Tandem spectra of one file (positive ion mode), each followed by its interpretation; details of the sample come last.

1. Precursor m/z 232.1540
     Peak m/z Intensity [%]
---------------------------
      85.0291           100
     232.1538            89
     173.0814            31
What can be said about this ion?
Ion formula C11H22NO4+; adduct and structure open. Retention 0.8 min. Energy setting: 25.
Peak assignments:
85.0291 = C4H5O2+ (C7H17NO2 lost)
173.0814 = C8H13O4+ (C3H9N lost)
232.1538 = C11H22NO4+ (precursor)

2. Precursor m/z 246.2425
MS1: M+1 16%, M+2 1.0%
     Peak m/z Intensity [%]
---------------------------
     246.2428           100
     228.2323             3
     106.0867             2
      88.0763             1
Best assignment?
Ion formula C14H32NO2+; adduct and structure open. Retention 0.9 min. Energy setting: 25.
Peak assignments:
228.2323 = C14H30NO+ (H2O lost)
246.2428 = C14H32NO2+ (precursor)

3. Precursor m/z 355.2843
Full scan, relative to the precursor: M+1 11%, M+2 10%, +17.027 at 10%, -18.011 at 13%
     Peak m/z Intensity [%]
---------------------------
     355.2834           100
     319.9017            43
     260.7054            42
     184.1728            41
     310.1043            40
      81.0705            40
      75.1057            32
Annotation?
Not annotated. Retention 0.4 min. Energy setting: 25.

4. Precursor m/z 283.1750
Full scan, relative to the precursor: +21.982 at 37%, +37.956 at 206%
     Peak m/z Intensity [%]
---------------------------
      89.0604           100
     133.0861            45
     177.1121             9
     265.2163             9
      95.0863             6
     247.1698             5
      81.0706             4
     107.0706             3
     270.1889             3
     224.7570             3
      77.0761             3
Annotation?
Best structure, with high confidence: Hexaethylene glycol, OCCOCCOCCOCCOCCOCCO (C12H26O7, [M+H]+). Class: Organooxygen compounds. Retention 0.9 min. Energy setting: 25.
Peak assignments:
81.0706 = C6H9+
89.0604 = C4H9O2+ (C8H18O5 lost)
95.0863 = C7H11+ (C5H16O7 lost)
133.0861 = C6H13O3+ (C6H14O4 lost)
177.1121 = C8H17O4+ (C4H10O3 lost)
Candidates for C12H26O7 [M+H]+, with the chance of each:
Hexaethylene glycol, OCCOCCOCCOCCOCCOCCO (90%)
none of these (10%)

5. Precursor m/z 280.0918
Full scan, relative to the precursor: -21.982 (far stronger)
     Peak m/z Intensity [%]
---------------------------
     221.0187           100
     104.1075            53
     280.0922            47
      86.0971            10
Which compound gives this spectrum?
Best structure, with high confidence: Glycero-3-phosphocholine, C[N+](C)(C)CCOP(=O)([O-])OCC(O)CO (C8H20NO6P, [M+Na]+). Class: Glycerophospholipids. Retention 0.8 min. Energy setting: 25.
Peak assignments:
86.0971 = C5H12N+ (C3H8NaO6P lost)
104.1075 = C5H14NO+ choline
221.0187 = C5H11NaO6P+ (C3H9N lost)
280.0922 = C8H20NNaO6P+ (precursor)
Candidates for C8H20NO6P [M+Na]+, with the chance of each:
Glycero-3-phosphocholine, C[N+](C)(C)CCOP(=O)([O-])OCC(O)CO (98%)
none of these (2%)

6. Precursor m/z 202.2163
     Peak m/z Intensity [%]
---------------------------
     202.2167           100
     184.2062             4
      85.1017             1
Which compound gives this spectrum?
Ion formula C12H28NO+; adduct and structure open. Retention 0.9 min. Energy setting: 25.
Peak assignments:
85.1017 = C6H13+ (C6H15NO lost)
184.2062 = C12H26N+ (H2O lost)
202.2167 = C12H28NO+ (precursor)

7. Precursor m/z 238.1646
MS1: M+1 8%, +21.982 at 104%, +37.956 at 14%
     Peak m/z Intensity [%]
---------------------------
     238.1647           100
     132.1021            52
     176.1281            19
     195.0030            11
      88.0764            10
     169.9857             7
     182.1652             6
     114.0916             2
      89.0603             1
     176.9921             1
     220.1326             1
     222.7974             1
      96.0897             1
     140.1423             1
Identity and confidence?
C10H24NO5+; most likely C10H23NO5 as [M+H]+. No structure assigned. Retention 0.8 min. Energy setting: 25.
Peak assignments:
88.0764 = C4H10NO+ (C6H14O4 lost)
114.0916 = C6H12NO+ (C4H12O4 lost)
132.1021 = C6H14NO2+ (C4H10O3 lost)
176.1281 = C8H18NO3+ (C2H6O2 lost)
238.1647 = C10H24NO5+ (precursor)
Candidates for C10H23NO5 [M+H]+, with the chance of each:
OCCOCCOCCN(CCO)CCO (12%)
OCCOCCNCCOCCOCCO (9%)
none of these (79%)

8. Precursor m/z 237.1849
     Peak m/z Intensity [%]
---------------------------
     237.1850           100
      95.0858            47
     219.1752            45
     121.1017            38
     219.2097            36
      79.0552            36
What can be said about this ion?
Ion formula C15H25O2+; adduct and structure open. Retention 0.7 min. Energy setting: 25.
Peak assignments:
79.0552 = C6H7+ (C9H18O2 lost)
95.0858 = C7H11+ (C8H14O2 lost)
121.1017 = C9H13+ (C6H12O2 lost)
219.1752 = C15H23O+ (H2O lost)
237.1850 = C15H25O2+ (precursor)

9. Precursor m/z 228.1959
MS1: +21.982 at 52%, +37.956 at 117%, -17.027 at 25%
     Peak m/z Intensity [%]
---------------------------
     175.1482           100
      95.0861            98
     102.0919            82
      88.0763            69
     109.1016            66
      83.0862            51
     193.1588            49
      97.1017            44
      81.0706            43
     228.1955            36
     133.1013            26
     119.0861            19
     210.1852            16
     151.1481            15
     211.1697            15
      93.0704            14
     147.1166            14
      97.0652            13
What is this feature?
Ion formula C13H26NO2+; adduct and structure open. Class: Fatty Acyls. Retention 0.9 min. Energy setting: 25.
Peak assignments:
81.0706 = C6H9+ (C7H17NO2 lost)
83.0862 = C6H11+ (C7H15NO2 lost)
88.0763 = C4H10NO+ (C9H16O lost)
93.0704 = C7H9+ (C6H17NO2 lost)
95.0861 = C7H11+ (C6H15NO2 lost)
97.0652 = C6H9O+ (C7H17NO lost)
97.1017 = C7H13+ (C6H13NO2 lost)
102.0919 = C5H12NO+ (C8H14O lost)
109.1016 = C8H13+ (C5H13NO2 lost)
119.0861 = C9H11+ (C4H15NO2 lost)
133.1013 = C10H13+ (C3H13NO2 lost)
147.1166 = C11H15+ (C2H11NO2 lost)
151.1481 = C11H19+ (C2H7NO2 lost)
175.1482 = C13H19+ (2 H2O + NH3 lost)
193.1588 = C13H21O+ (H2O + NH3 lost)
210.1852 = C13H24NO+ (H2O lost)
211.1697 = C13H23O2+ (NH3 lost)
228.1955 = C13H26NO2+ (precursor)

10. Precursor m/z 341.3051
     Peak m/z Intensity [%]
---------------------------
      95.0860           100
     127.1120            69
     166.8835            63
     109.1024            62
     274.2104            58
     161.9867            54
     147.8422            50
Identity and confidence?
Ion formula C21H41O3+; adduct and structure open. Retention 0.2 min. Energy setting: 25.
Peak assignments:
95.0860 = C7H11+
109.1024 = C8H13+
127.1120 = C8H15O+

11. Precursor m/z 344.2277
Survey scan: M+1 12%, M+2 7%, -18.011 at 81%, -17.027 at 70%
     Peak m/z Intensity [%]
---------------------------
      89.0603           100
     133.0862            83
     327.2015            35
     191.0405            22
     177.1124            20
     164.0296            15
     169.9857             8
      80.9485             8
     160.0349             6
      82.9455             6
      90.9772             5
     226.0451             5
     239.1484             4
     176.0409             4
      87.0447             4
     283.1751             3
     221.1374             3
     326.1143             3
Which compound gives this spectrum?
Best structure, with high confidence: heptaethylene glycol, OCCOCCOCCOCCOCCOCCOCCO (C14H30O8, [M+NH4]+). Class: Organooxygen compounds. Retention 0.8 min. Energy setting: 25.
Peak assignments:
87.0447 = C4H7O2+
89.0603 = C4H9O2+
133.0862 = C6H13O3+
177.1124 = C8H17O4+ (C6H17NO4 lost)
Candidates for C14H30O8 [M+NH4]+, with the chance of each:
heptaethylene glycol, OCCOCCOCCOCCOCCOCCOCCO (93%)
none of these (7%)

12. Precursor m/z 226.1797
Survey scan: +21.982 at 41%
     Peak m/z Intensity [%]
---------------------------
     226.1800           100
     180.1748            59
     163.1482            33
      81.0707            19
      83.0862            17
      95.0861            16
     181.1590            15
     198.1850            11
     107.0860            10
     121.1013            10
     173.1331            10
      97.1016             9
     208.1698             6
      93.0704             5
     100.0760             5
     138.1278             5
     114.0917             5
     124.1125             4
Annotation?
Ion formula C13H24NO2+; adduct and structure open. Retention 0.9 min. Energy setting: 25.
Peak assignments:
81.0707 = C6H9+ (C7H15NO2 lost)
83.0862 = C6H11+ (C7H13NO2 lost)
93.0704 = C7H9+ (C6H15NO2 lost)
95.0861 = C7H11+ (C6H13NO2 lost)
97.1016 = C7H13+ (C6H11NO2 lost)
100.0760 = C5H10NO+ (C8H14O lost)
107.0860 = C8H11+ (C5H13NO2 lost)
114.0917 = C6H12NO+ (C7H12O lost)
121.1013 = C9H13+ (C4H11NO2 lost)
124.1125 = C8H14N+ (C5H10O2 lost)
138.1278 = C9H16N+ (C4H8O2 lost)
163.1482 = C12H19+ (CH5NO2 lost)
173.1331 = C13H17+ (2 H2O + NH3 lost)
180.1748 = C12H22N+ (CH2O2 lost)
181.1590 = C12H21O+ (CH3NO lost)
208.1698 = C13H22NO+ (H2O lost)
226.1800 = C13H24NO2+ (precursor)
Candidates, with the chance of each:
13-amino-13-oxotridecanoic acid, NC(=O)CCCCCCCCCCCC(=O)O as [M+H-H2O]+ (in silico) (9%)
azacyclotetradecane-2,14-dione, O=C1CCCCCCCCCCCC(=O)N1 as [M+H]+ (3%)
12-(methylamino)-12-oxododecanoic acid, CNC(=O)CCCCCCCCCCC(=O)O as [M+H-H2O]+ (3%)
none of these (85%)

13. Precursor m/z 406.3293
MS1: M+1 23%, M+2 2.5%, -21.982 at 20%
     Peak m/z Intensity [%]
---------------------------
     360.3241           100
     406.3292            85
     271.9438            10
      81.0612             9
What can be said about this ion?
Ion formula C23H45NNaO3+; adduct and structure open. Retention 0.1 min. Energy setting: 25.
Peak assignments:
360.3241 = C22H43NNaO+ (CH2O2 lost)
406.3292 = C23H45NNaO3+ (precursor)
Candidates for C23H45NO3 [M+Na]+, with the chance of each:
Serinolamide A, CCCCCCCCCCCCCC=CCCC(=O)N(C)C(CO)COC (11%)
11-(dodecanoylamino)undecanoic acid, CCCCCCCCCCCC(=O)NCCCCCCCCCCC(=O)O (4%)
none of these (85%)

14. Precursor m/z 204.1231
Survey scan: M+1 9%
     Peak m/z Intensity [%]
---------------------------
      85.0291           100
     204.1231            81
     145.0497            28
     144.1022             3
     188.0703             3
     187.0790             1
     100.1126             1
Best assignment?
Ion formula C9H18NO4+; adduct and structure open. Class: Carboxylic acids and derivatives. Retention 0.8 min. Energy setting: 25.
Peak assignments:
85.0291 = C4H5O2+ (C5H13NO2 lost)
145.0497 = C6H9O4+ (C3H9N lost)
204.1231 = C9H18NO4+ (precursor)

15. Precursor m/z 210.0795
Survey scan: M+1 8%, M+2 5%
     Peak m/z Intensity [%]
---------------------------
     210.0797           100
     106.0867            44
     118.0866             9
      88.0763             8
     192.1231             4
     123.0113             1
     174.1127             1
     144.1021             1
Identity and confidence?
Best ion formula, uncertain: C7H16NO4S+. Retention 0.7 min. Energy setting: 25.
Peak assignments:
88.0763 = C4H10NO+ (C3H6O3S lost)
106.0867 = C4H12NO2+ (C3H4O2S lost)
118.0866 = C5H12NO2+ (C2H4O2S lost)
210.0797 = C7H16NO4S+ (precursor)
Candidates, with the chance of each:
3-[bis(2-hydroxyethyl)amino]propane-1-sulfonic acid, O=S(=O)(O)CCCN(CCO)CCO as [M+H-H2O]+ (25%)
2-[bis(2-hydroxyethyl)amino]-3-sulfanylpropanoic acid, O=C(O)C(CS)N(CCO)CCO as [M+H]+ (9%)
none of these (66%)

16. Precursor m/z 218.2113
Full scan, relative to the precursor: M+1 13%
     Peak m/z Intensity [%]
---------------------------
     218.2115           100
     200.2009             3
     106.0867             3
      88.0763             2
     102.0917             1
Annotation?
Ion formula C12H28NO2+; adduct and structure open. Retention 0.9 min. Energy setting: 25.
Peak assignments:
200.2009 = C12H26NO+ (H2O lost)
218.2115 = C12H28NO2+ (precursor)

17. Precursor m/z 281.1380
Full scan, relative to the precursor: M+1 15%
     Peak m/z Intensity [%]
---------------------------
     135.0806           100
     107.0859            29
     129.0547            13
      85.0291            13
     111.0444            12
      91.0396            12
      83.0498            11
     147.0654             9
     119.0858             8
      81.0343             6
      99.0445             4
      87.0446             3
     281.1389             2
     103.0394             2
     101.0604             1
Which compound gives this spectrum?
Ion formula C15H21O5+; adduct and structure open. Retention 1.0 min. Energy setting: 25.
Peak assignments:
81.0343 = C5H5O+
83.0498 = C5H7O+ (C10H14O4 lost)
85.0291 = C4H5O2+ (C11H16O3 lost)
91.0396 = C3H7O3+ (C12H14O2 lost)
99.0445 = C5H7O2+ (C10H14O3 lost)
107.0859 = C8H11+ (C7H10O5 lost)
111.0444 = C6H7O2+ (C9H14O3 lost)
119.0858 = C9H11+ (C6H10O5 lost)
129.0547 = C6H9O3+ (C9H12O2 lost)
135.0806 = C9H11O+ (C6H10O4 lost)
147.0654 = C6H11O4+ (C9H10O lost)
281.1389 = C15H21O5+ (precursor)
Candidates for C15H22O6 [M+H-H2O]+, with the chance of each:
Cc1ccc(C2OC(CO)C(O)C(C(O)CO)O2)cc1C (9%)
Cc1ccc(C2OCC(O)C(C(O)C(O)CO)O2)c(C)c1 (5%)
none of these (86%)

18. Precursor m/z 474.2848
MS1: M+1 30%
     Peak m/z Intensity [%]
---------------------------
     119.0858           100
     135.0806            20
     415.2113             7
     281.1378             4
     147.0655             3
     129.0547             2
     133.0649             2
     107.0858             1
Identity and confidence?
Ion formula C27H40NO6+; adduct and structure open. Retention 0.9 min. Energy setting: 25.
Peak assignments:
119.0858 = C9H11+
135.0806 = C9H11O+

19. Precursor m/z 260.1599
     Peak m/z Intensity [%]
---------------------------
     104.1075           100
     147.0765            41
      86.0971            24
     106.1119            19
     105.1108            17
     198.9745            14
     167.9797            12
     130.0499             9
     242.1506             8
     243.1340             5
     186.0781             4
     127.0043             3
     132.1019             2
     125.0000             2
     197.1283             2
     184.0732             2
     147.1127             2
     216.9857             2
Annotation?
C11H22N3O4+; most likely C11H21N3O4 as [M+H]+. No structure assigned. Class: Carboxylic acids and derivatives. Retention 0.8 min. Energy setting: 25.
Peak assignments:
86.0971 = C5H12N+ (C6H10N2O4 lost)
104.1075 = C5H14NO+ (C6H8N2O3 lost)
130.0499 = C5H8NO3+ (C6H14N2O lost)
147.0765 = C5H11N2O3+ (C6H11NO lost)
242.1506 = C11H20N3O3+ (H2O lost)

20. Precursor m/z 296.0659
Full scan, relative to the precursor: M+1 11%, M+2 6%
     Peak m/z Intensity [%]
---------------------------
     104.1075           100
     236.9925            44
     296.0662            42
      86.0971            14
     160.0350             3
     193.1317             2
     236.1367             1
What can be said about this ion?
Best structure, with high confidence: Glycero-3-phosphocholine, C[N+](C)(C)CCOP(=O)([O-])OCC(O)CO (C8H20NO6P, [M+K]+). Class: Glycerophospholipids. Retention 0.8 min. Energy setting: 25.
Peak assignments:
86.0971 = C5H12N+
104.1075 = C5H14NO+ choline
236.9925 = C5H11KO6P+ (C3H9N lost)
296.0662 = C8H20KNO6P+ (precursor)
Candidates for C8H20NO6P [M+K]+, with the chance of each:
Glycero-3-phosphocholine, C[N+](C)(C)CCOP(=O)([O-])OCC(O)CO (95%)
none of these (5%)

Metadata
Instrument: Thermo Q Exactive Orbitrap
Sample metadata: run type: pooled QC; method: positive ion mode; chromatography: Reversed phase; ACQUITY UPLC CSH C18 (150 x 2.1mm,1.7um); sample source: Renal cancer cells (RCC4) Factor Value[Ion
Title: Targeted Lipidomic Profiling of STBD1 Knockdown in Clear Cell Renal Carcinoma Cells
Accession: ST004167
